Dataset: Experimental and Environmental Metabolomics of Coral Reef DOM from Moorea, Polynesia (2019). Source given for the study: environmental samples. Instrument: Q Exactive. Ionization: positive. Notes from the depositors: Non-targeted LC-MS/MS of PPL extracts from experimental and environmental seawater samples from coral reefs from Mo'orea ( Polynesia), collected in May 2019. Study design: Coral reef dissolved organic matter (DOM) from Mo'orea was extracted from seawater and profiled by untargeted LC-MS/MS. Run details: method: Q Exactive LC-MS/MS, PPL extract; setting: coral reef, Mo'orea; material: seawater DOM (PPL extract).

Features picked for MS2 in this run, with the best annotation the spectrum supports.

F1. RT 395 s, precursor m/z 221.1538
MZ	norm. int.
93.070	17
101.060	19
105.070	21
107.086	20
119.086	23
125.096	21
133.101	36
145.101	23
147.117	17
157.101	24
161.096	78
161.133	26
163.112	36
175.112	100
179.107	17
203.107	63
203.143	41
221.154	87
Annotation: Composition C14H21O2+; not identified further. (p = 1.00).
Peak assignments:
  m/z 221.154 precursor
  m/z 203.143 C14H19O+
  m/z 179.107 C11H15O2+
  m/z 175.112 C12H15O+
  m/z 163.112 C11H15O+
  m/z 161.133 C12H17+
  m/z 161.096 C11H13O+
  m/z 157.101 C12H13+
  m/z 147.117 C11H15+
  m/z 145.101 C11H13+
  m/z 125.096 C8H13O+
  m/z 119.086 C9H11+
  m/z 107.086 C8H11+
  m/z 105.070 C8H9+
  m/z 101.060 C5H9O2+
  m/z 93.070 C7H9+

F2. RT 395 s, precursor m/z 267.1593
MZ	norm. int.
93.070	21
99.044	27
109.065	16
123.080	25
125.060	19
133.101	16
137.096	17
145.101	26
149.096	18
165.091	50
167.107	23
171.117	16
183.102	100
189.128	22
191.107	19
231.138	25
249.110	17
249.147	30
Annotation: Composition C15H23O4+; not identified further. (p = 1.00).
Peak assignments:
  m/z 231.138 C15H19O2+
  m/z 191.107 C12H15O2+
  m/z 189.128 C13H17O+
  m/z 183.102 C10H15O3+
  m/z 171.117 C13H15+
  m/z 167.107 C10H15O2+
  m/z 165.091 C10H13O2+
  m/z 145.101 C11H13+
  m/z 137.096 C9H13O+
  m/z 125.060 C7H9O2+
  m/z 109.065 C7H9O+
  m/z 99.044 C5H7O2+
  m/z 93.070 C7H9+

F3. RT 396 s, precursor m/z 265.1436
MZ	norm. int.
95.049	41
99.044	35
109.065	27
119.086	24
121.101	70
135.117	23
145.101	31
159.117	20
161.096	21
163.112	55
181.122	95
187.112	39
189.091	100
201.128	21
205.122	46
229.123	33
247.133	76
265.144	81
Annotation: Composition C15H21O4+; not identified further. (p = 1.00).
Peak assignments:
  m/z 265.144 precursor
  m/z 247.133 C15H19O3+
  m/z 229.123 C15H17O2+
  m/z 205.122 C13H17O2+
  m/z 201.128 C14H17O+
  m/z 189.091 C12H13O2+
  m/z 187.112 C13H15O+
  m/z 181.122 C11H17O2+
  m/z 163.112 C11H15O+
  m/z 161.096 C11H13O+
  m/z 159.117 C12H15+
  m/z 145.101 C11H13+
  m/z 135.117 C10H15+
  m/z 119.086 C9H11+
  m/z 109.065 C7H9O+
  m/z 99.044 C5H7O2+
  m/z 95.049 C6H7O+

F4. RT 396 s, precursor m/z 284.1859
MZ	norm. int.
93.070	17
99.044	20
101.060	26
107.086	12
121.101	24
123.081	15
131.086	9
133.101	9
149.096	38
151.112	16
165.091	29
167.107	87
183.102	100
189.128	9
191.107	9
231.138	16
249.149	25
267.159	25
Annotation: Composition C15H26NO4+; not identified further. (p = 1.00).
Peak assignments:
  m/z 267.159 C15H23O4+
  m/z 249.149 C15H21O3+
  m/z 231.138 C15H19O2+
  m/z 191.107 C12H15O2+
  m/z 189.128 C13H17O+
  m/z 183.102 C10H15O3+
  m/z 167.107 C10H15O2+
  m/z 165.091 C10H13O2+
  m/z 151.112 C10H15O+
  m/z 131.086 C10H11+
  m/z 107.086 C8H11+
  m/z 101.060 C5H9O2+
  m/z 99.044 C5H7O2+
  m/z 93.070 C7H9+

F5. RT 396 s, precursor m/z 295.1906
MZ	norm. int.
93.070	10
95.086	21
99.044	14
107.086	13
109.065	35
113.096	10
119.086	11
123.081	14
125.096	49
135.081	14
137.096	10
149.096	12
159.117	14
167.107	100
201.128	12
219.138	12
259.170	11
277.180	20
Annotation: Ion C17H27O4+, likely [M+H]+ of C17H26O4; structure open. (p = 0.85).
Peak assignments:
  m/z 277.180 C17H25O3+
  m/z 259.170 C17H23O2+
  m/z 219.138 C14H19O2+
  m/z 201.128 C14H17O+
  m/z 167.107 C10H15O2+
  m/z 159.117 C12H15+
  m/z 137.096 C9H13O+
  m/z 125.096 C8H13O+
  m/z 119.086 C9H11+
  m/z 113.096 C7H13O+
  m/z 109.065 C7H9O+
  m/z 107.086 C8H11+
  m/z 99.044 C5H7O2+
  m/z 95.086 C7H11+
  m/z 93.070 C7H9+

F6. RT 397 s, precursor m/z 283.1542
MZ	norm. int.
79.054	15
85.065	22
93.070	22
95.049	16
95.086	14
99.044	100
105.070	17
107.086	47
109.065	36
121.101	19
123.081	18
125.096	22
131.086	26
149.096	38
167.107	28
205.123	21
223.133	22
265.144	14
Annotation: Ion C15H23O5+, likely [M+H]+ of C15H22O5; structure open. (p = 0.80).
Peak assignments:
  m/z 265.144 C15H21O4+
  m/z 223.133 C13H19O3+
  m/z 205.123 C13H17O2+
  m/z 167.107 C10H15O2+
  m/z 131.086 C10H11+
  m/z 125.096 C8H13O+
  m/z 109.065 C7H9O+
  m/z 107.086 C8H11+
  m/z 105.070 C8H9+
  m/z 99.044 C5H7O2+
  m/z 95.086 C7H11+
  m/z 95.049 C6H7O+
  m/z 93.070 C7H9+
  m/z 85.065 C5H9O+
  m/z 79.054 C6H7+
Chance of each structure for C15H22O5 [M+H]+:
  artemisinin, CC1CCC2C(C)C(=O)OC3OC4(C)CCC1C32OO4 (12%)
  CC1CCC2C(C)C(=O)OC23C2OOC(C)(CCC13)O2 (4%)
  C=CC1OC2(C)CCC3OC(C)OCC3OC2CC1=O (4%)
  CC1CCC2CC(=O)OC3(C)OC4(C)CCC1C23OO4 (4%)
  CC1COC2OC3(C)CCC4C(C)C(=O)CC1C24OO3 (3%)
  something else (73%)

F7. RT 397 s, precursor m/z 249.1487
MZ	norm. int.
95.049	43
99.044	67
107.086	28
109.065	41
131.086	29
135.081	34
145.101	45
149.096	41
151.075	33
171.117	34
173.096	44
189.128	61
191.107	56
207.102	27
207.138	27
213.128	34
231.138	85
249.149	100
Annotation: Composition C15H21O3+; not identified further. (p = 1.00).
Peak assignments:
  m/z 249.149 precursor
  m/z 231.138 C15H19O2+
  m/z 213.128 C15H17O+
  m/z 207.138 C13H19O2+
  m/z 207.102 C12H15O3+
  m/z 191.107 C12H15O2+
  m/z 189.128 C13H17O+
  m/z 173.096 C12H13O+
  m/z 171.117 C13H15+
  m/z 151.075 C9H11O2+
  m/z 145.101 C11H13+
  m/z 131.086 C10H11+
  m/z 109.065 C7H9O+
  m/z 107.086 C8H11+
  m/z 99.044 C5H7O2+
  m/z 95.049 C6H7O+

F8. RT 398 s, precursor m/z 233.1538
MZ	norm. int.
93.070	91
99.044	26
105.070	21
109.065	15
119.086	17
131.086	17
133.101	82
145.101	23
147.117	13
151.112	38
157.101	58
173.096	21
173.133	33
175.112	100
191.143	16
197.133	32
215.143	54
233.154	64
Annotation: Composition C15H21O2+; not identified further. (p = 1.00).
Peak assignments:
  m/z 233.154 precursor
  m/z 215.143 C15H19O+
  m/z 197.133 C15H17+
  m/z 191.143 C13H19O+
  m/z 175.112 C12H15O+
  m/z 173.133 C13H17+
  m/z 173.096 C12H13O+
  m/z 157.101 C12H13+
  m/z 151.112 C10H15O+
  m/z 147.117 C11H15+
  m/z 145.101 C11H13+
  m/z 131.086 C10H11+
  m/z 119.086 C9H11+
  m/z 109.065 C7H9O+
  m/z 105.070 C8H9+
  m/z 99.044 C5H7O2+
  m/z 93.070 C7H9+

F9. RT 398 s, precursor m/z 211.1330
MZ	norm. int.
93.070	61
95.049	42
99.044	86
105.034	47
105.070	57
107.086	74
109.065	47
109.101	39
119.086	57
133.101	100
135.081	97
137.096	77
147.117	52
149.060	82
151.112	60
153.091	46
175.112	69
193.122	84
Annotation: Ion C12H19O3+, likely [M+H]+ of C12H18O3; structure open. (p = 0.79).
Peak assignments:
  m/z 193.122 C12H17O2+
  m/z 175.112 C12H15O+
  m/z 153.091 C9H13O2+
  m/z 151.112 C10H15O+
  m/z 149.060 C9H9O2+
  m/z 147.117 C11H15+
  m/z 137.096 C9H13O+
  m/z 119.086 C9H11+
  m/z 109.101 C8H13+
  m/z 109.065 C7H9O+
  m/z 107.086 C8H11+
  m/z 105.070 C8H9+
  m/z 105.034 C7H5O+
  m/z 99.044 C5H7O2+
  m/z 95.049 C6H7O+
  m/z 93.070 C7H9+

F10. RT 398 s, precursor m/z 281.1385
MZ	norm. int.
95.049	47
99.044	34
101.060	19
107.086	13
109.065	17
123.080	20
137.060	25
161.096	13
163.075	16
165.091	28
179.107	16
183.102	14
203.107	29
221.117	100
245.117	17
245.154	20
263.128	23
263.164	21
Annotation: Composition C15H21O5+; not identified further. (p = 1.00).
Peak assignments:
  m/z 263.128 C15H19O4+
  m/z 245.117 C15H17O3+
  m/z 221.117 C13H17O3+
  m/z 203.107 C13H15O2+
  m/z 183.102 C10H15O3+
  m/z 179.107 C11H15O2+
  m/z 165.091 C10H13O2+
  m/z 163.075 C10H11O2+
  m/z 161.096 C11H13O+
  m/z 137.060 C8H9O2+
  m/z 109.065 C7H9O+
  m/z 107.086 C8H11+
  m/z 101.060 C5H9O2+
  m/z 99.044 C5H7O2+
  m/z 95.049 C6H7O+

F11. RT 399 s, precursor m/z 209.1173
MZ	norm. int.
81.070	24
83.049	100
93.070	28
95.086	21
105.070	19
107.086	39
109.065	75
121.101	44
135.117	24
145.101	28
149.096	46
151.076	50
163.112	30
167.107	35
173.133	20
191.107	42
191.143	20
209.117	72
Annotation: Composition C12H17O3+; not identified further. (p = 1.00).
Peak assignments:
  m/z 209.117 precursor
  m/z 191.107 C12H15O2+
  m/z 167.107 C10H15O2+
  m/z 163.112 C11H15O+
  m/z 151.076 C9H11O2+
  m/z 145.101 C11H13+
  m/z 135.117 C10H15+
  m/z 109.065 C7H9O+
  m/z 107.086 C8H11+
  m/z 105.070 C8H9+
  m/z 95.086 C7H11+
  m/z 93.070 C7H9+
  m/z 83.049 C5H7O+
  m/z 81.070 C6H9+

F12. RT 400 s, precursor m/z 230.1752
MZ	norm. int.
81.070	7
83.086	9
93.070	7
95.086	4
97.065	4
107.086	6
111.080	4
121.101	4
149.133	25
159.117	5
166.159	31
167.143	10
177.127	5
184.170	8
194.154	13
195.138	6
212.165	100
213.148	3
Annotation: Ion C12H24NO3+, likely [M+H]+ of C12H23NO3; structure open. Class: Fatty Acyls. (p = 0.98).
Peak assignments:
  m/z 212.165 C12H22NO2+
  m/z 195.138 C12H19O2+
  m/z 194.154 C12H20NO+
  m/z 184.170 C11H22NO+
  m/z 177.127 C12H17O+
  m/z 167.143 C11H19O+
  m/z 166.159 C11H20N+
  m/z 159.117 C12H15+
  m/z 149.133 C11H17+
  m/z 111.080 C7H11O+
  m/z 107.086 C8H11+
  m/z 93.070 C7H9+
  m/z 83.086 C6H11+
  m/z 81.070 C6H9+
Chance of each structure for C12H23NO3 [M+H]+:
  12-amino-12-oxododecanoic acid, NC(=O)CCCCCCCCCCC(=O)O (in silico) (21%)
  something else (79%)

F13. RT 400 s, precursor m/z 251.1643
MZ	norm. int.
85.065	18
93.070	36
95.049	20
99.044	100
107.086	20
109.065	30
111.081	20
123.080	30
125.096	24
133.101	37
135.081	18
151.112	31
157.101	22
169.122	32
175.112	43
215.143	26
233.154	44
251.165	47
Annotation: Composition C15H23O3+; not identified further. (p = 1.00).
Peak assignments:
  m/z 251.165 precursor
  m/z 233.154 C15H21O2+
  m/z 215.143 C15H19O+
  m/z 175.112 C12H15O+
  m/z 169.122 C10H17O2+
  m/z 157.101 C12H13+
  m/z 151.112 C10H15O+
  m/z 125.096 C8H13O+
  m/z 111.081 C7H11O+
  m/z 109.065 C7H9O+
  m/z 107.086 C8H11+
  m/z 99.044 C5H7O2+
  m/z 95.049 C6H7O+
  m/z 93.070 C7H9+
  m/z 85.065 C5H9O+

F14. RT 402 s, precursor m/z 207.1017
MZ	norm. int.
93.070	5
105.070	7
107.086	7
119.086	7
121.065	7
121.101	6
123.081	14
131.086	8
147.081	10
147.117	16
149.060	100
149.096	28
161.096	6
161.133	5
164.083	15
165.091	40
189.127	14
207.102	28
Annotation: Composition C12H15O3+; not identified further. (p = 1.00).
Peak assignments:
  m/z 207.102 precursor
  m/z 165.091 C10H13O2+
  m/z 164.083 C10H12O2+•
  m/z 161.096 C11H13O+
  m/z 149.060 C9H9O2+
  m/z 147.081 C10H11O+
  m/z 131.086 C10H11+
  m/z 121.065 C8H9O+
  m/z 119.086 C9H11+
  m/z 107.086 C8H11+
  m/z 105.070 C8H9+
  m/z 93.070 C7H9+

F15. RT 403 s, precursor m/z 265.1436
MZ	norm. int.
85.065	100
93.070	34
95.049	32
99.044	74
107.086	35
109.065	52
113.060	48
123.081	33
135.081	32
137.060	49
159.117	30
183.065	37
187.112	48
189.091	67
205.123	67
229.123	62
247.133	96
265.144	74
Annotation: Composition C15H21O4+; not identified further. (p = 1.00).
Peak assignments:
  m/z 265.144 precursor
  m/z 247.133 C15H19O3+
  m/z 229.123 C15H17O2+
  m/z 205.123 C13H17O2+
  m/z 189.091 C12H13O2+
  m/z 187.112 C13H15O+
  m/z 183.065 C9H11O4+
  m/z 159.117 C12H15+
  m/z 137.060 C8H9O2+
  m/z 113.060 C6H9O2+
  m/z 109.065 C7H9O+
  m/z 107.086 C8H11+
  m/z 99.044 C5H7O2+
  m/z 95.049 C6H7O+
  m/z 93.070 C7H9+
  m/z 85.065 C5H9O+

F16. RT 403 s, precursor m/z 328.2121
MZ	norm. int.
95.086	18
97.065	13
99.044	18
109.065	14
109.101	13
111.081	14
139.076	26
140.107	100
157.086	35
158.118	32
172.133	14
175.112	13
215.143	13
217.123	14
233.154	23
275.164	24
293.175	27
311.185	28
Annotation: Composition C17H30NO5+; not identified further. (p = 0.93).
Peak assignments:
  m/z 311.185 C17H27O5+
  m/z 293.175 C17H25O4+
  m/z 275.164 C17H23O3+
  m/z 233.154 C15H21O2+
  m/z 217.123 C14H17O2+
  m/z 215.143 C15H19O+
  m/z 175.112 C12H15O+
  m/z 172.133 C9H18NO2+
  m/z 158.118 C8H16NO2+
  m/z 157.086 C8H13O3+
  m/z 140.107 C8H14NO+
  m/z 139.076 C8H11O2+
  m/z 111.081 C7H11O+
  m/z 109.101 C8H13+
  m/z 109.065 C7H9O+
  m/z 99.044 C5H7O2+
  m/z 97.065 C6H9O+
  m/z 95.086 C7H11+

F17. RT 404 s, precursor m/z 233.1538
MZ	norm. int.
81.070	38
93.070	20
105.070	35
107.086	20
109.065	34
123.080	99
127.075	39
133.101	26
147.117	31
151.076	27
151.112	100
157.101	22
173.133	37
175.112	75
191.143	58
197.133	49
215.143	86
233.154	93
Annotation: Composition C15H21O2+; not identified further. (p = 1.00).
Peak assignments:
  m/z 233.154 precursor
  m/z 215.143 C15H19O+
  m/z 197.133 C15H17+
  m/z 191.143 C13H19O+
  m/z 175.112 C12H15O+
  m/z 173.133 C13H17+
  m/z 157.101 C12H13+
  m/z 151.112 C10H15O+
  m/z 151.076 C9H11O2+
  m/z 147.117 C11H15+
  m/z 127.075 C7H11O2+
  m/z 109.065 C7H9O+
  m/z 107.086 C8H11+
  m/z 105.070 C8H9+
  m/z 93.070 C7H9+
  m/z 81.070 C6H9+

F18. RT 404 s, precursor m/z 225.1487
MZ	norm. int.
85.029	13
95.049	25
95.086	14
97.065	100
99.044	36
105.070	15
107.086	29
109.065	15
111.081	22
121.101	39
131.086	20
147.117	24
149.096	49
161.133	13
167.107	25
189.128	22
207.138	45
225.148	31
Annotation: Ion C13H21O3+, likely [M+H]+ of C13H20O3; structure open. (p = 0.87).
Peak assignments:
  m/z 225.148 precursor
  m/z 207.138 C13H19O2+
  m/z 189.128 C13H17O+
  m/z 167.107 C10H15O2+
  m/z 161.133 C12H17+
  m/z 147.117 C11H15+
  m/z 131.086 C10H11+
  m/z 111.081 C7H11O+
  m/z 109.065 C7H9O+
  m/z 107.086 C8H11+
  m/z 105.070 C8H9+
  m/z 99.044 C5H7O2+
  m/z 97.065 C6H9O+
  m/z 95.086 C7H11+
  m/z 95.049 C6H7O+
  m/z 85.029 C4H5O2+

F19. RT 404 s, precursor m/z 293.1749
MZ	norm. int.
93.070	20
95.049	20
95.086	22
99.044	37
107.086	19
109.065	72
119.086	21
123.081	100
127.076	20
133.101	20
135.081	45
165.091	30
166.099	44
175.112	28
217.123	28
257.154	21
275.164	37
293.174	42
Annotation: Composition C17H25O4+; not identified further. (p = 1.00).
Peak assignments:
  m/z 293.174 precursor
  m/z 275.164 C17H23O3+
  m/z 257.154 C17H21O2+
  m/z 217.123 C14H17O2+
  m/z 175.112 C12H15O+
  m/z 166.099 C10H14O2+•
  m/z 165.091 C10H13O2+
  m/z 127.076 C7H11O2+
  m/z 119.086 C9H11+
  m/z 109.065 C7H9O+
  m/z 107.086 C8H11+
  m/z 99.044 C5H7O2+
  m/z 95.086 C7H11+
  m/z 95.049 C6H7O+
  m/z 93.070 C7H9+

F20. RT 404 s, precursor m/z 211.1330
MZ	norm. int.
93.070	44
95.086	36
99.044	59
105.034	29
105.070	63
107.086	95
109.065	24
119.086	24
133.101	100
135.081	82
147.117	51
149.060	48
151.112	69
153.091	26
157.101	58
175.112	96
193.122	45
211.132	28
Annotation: Composition C12H19O3+; not identified further. (p = 1.00).
Peak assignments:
  m/z 211.132 precursor
  m/z 193.122 C12H17O2+
  m/z 175.112 C12H15O+
  m/z 157.101 C12H13+
  m/z 153.091 C9H13O2+
  m/z 151.112 C10H15O+
  m/z 149.060 C9H9O2+
  m/z 147.117 C11H15+
  m/z 119.086 C9H11+
  m/z 109.065 C7H9O+
  m/z 107.086 C8H11+
  m/z 105.070 C8H9+
  m/z 105.034 C7H5O+
  m/z 99.044 C5H7O2+
  m/z 95.086 C7H11+
  m/z 93.070 C7H9+

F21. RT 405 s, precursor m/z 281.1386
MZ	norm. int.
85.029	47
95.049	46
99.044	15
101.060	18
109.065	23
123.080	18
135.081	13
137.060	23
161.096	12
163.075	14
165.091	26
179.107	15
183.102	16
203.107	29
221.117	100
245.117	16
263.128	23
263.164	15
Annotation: Composition C15H21O5+; not identified further. (p = 1.00).
Peak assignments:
  m/z 263.128 C15H19O4+
  m/z 245.117 C15H17O3+
  m/z 221.117 C13H17O3+
  m/z 203.107 C13H15O2+
  m/z 183.102 C10H15O3+
  m/z 179.107 C11H15O2+
  m/z 165.091 C10H13O2+
  m/z 163.075 C10H11O2+
  m/z 161.096 C11H13O+
  m/z 137.060 C8H9O2+
  m/z 109.065 C7H9O+
  m/z 101.060 C5H9O2+
  m/z 99.044 C5H7O2+
  m/z 95.049 C6H7O+
  m/z 85.029 C4H5O2+

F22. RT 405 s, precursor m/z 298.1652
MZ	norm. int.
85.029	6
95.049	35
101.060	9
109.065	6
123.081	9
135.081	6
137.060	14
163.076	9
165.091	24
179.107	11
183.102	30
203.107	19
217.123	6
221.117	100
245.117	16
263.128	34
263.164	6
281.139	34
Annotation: Ion C15H24NO5+, likely [M+NH4]+ of C15H20O5; structure open. (p = 0.99).
Peak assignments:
  m/z 281.139 C15H21O5+
  m/z 263.128 C15H19O4+
  m/z 245.117 C15H17O3+
  m/z 221.117 C13H17O3+
  m/z 217.123 C14H17O2+
  m/z 203.107 C13H15O2+
  m/z 183.102 C10H15O3+
  m/z 179.107 C11H15O2+
  m/z 165.091 C10H13O2+
  m/z 163.076 C10H11O2+
  m/z 137.060 C8H9O2+
  m/z 109.065 C7H9O+
  m/z 101.060 C5H9O2+
  m/z 95.049 C6H7O+
  m/z 85.029 C4H5O2+

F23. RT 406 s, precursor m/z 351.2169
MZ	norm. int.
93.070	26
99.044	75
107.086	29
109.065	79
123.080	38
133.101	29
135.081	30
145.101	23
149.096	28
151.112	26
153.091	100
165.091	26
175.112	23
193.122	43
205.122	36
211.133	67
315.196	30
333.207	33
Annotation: Composition C20H31O5+; not identified further. (p = 1.00).
Peak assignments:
  m/z 333.207 C20H29O4+
  m/z 315.196 C20H27O3+
  m/z 211.133 C12H19O3+
  m/z 205.122 C13H17O2+
  m/z 193.122 C12H17O2+
  m/z 175.112 C12H15O+
  m/z 165.091 C10H13O2+
  m/z 153.091 C9H13O2+
  m/z 151.112 C10H15O+
  m/z 145.101 C11H13+
  m/z 109.065 C7H9O+
  m/z 107.086 C8H11+
  m/z 99.044 C5H7O2+
  m/z 93.070 C7H9+

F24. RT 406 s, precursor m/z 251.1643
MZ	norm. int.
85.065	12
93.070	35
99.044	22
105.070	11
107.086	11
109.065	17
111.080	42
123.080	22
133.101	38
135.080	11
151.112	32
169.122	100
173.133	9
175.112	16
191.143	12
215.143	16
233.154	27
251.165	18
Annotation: Composition C15H23O3+; not identified further. (p = 1.00).
Peak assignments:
  m/z 251.165 precursor
  m/z 233.154 C15H21O2+
  m/z 215.143 C15H19O+
  m/z 191.143 C13H19O+
  m/z 175.112 C12H15O+
  m/z 173.133 C13H17+
  m/z 169.122 C10H17O2+
  m/z 151.112 C10H15O+
  m/z 111.080 C7H11O+
  m/z 109.065 C7H9O+
  m/z 107.086 C8H11+
  m/z 105.070 C8H9+
  m/z 99.044 C5H7O2+
  m/z 93.070 C7H9+
  m/z 85.065 C5H9O+

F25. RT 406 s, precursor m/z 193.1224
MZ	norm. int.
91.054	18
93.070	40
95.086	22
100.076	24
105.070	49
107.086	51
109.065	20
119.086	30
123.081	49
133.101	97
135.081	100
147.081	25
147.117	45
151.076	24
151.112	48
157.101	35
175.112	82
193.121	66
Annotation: Composition C12H17O2+; not identified further. (p = 1.00) Possibly an in-source product of F20.
Peak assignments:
  m/z 193.121 precursor
  m/z 175.112 C12H15O+
  m/z 157.101 C12H13+
  m/z 151.112 C10H15O+
  m/z 151.076 C9H11O2+
  m/z 147.117 C11H15+
  m/z 147.081 C10H11O+
  m/z 119.086 C9H11+
  m/z 109.065 C7H9O+
  m/z 107.086 C8H11+
  m/z 105.070 C8H9+
  m/z 95.086 C7H11+
  m/z 93.070 C7H9+
  m/z 91.054 C7H7+

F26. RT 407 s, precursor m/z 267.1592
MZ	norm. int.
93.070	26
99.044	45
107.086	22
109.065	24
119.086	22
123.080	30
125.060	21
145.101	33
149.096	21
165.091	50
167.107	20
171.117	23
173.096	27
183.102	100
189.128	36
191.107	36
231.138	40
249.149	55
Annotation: Composition C15H23O4+; not identified further. (p = 1.00).
Peak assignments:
  m/z 249.149 C15H21O3+
  m/z 231.138 C15H19O2+
  m/z 191.107 C12H15O2+
  m/z 189.128 C13H17O+
  m/z 183.102 C10H15O3+
  m/z 173.096 C12H13O+
  m/z 171.117 C13H15+
  m/z 167.107 C10H15O2+
  m/z 165.091 C10H13O2+
  m/z 145.101 C11H13+
  m/z 125.060 C7H9O2+
  m/z 119.086 C9H11+
  m/z 109.065 C7H9O+
  m/z 107.086 C8H11+
  m/z 99.044 C5H7O2+
  m/z 93.070 C7H9+

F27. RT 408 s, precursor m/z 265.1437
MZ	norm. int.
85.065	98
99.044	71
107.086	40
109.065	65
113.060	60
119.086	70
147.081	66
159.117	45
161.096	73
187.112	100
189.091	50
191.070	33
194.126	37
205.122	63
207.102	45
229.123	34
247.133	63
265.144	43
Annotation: Composition C15H21O4+; not identified further. (p = 1.00).
Peak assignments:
  m/z 265.144 precursor
  m/z 247.133 C15H19O3+
  m/z 229.123 C15H17O2+
  m/z 207.102 C12H15O3+
  m/z 205.122 C13H17O2+
  m/z 191.070 C11H11O3+
  m/z 189.091 C12H13O2+
  m/z 187.112 C13H15O+
  m/z 161.096 C11H13O+
  m/z 159.117 C12H15+
  m/z 147.081 C10H11O+
  m/z 119.086 C9H11+
  m/z 113.060 C6H9O2+
  m/z 109.065 C7H9O+
  m/z 107.086 C8H11+
  m/z 99.044 C5H7O2+
  m/z 85.065 C5H9O+

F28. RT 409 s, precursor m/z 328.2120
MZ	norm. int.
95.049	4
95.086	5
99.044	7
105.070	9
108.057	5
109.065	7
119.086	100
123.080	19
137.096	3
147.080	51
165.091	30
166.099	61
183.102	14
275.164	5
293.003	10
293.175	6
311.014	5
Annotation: Ion C17H30NO5+, likely [M+NH4]+ of C17H26O5; structure open. (p = 0.98).
Peak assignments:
  m/z 293.175 C17H25O4+
  m/z 275.164 C17H23O3+
  m/z 183.102 C10H15O3+
  m/z 166.099 C10H14O2+•
  m/z 165.091 C10H13O2+
  m/z 147.080 C10H11O+
  m/z 119.086 C9H11+
  m/z 109.065 C7H9O+
  m/z 105.070 C8H9+
  m/z 99.044 C5H7O2+
  m/z 95.086 C7H11+

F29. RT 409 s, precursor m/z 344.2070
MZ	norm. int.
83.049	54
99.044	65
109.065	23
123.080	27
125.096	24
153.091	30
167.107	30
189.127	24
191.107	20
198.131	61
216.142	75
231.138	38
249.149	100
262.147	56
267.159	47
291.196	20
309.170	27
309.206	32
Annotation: Ion C17H30NO6+, likely [M+NH4]+ of C17H26O6; structure open. (p = 0.92).
Peak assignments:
  m/z 309.170 C17H25O5+
  m/z 267.159 C15H23O4+
  m/z 249.149 C15H21O3+
  m/z 231.138 C15H19O2+
  m/z 189.127 C13H17O+
  m/z 167.107 C10H15O2+
  m/z 153.091 C9H13O2+
  m/z 125.096 C8H13O+
  m/z 109.065 C7H9O+
  m/z 99.044 C5H7O2+
  m/z 83.049 C5H7O+
